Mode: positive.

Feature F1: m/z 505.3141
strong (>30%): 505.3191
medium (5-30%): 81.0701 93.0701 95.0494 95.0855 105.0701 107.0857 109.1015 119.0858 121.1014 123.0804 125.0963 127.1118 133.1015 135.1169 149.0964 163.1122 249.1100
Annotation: Level 4: C29H45O7+. tR 4.8 min.
Fragment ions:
- m/z 505.3191 precursor
- m/z 163.1122 C11H15O+
- m/z 149.0964 C10H13O+
- m/z 135.1169 C10H15+
- m/z 127.1118 C8H15O+
- m/z 123.0804 C8H11O+
- m/z 119.0858 C9H11+
- m/z 109.1015 C8H13+
- m/z 107.0857 C8H11+
- m/z 105.0701 C8H9+
- m/z 95.0855 C7H11+
- m/z 95.0494 C6H7O+
- m/z 93.0701 C7H9+
- m/z 81.0701 C6H9+

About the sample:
Species: Homo sapiens
MS platform: Q Exactive
Extract: 90% methanol
Swab type: S3
Material: feces
Method: C18 RP-UHPLC Q Exactive positive
Title: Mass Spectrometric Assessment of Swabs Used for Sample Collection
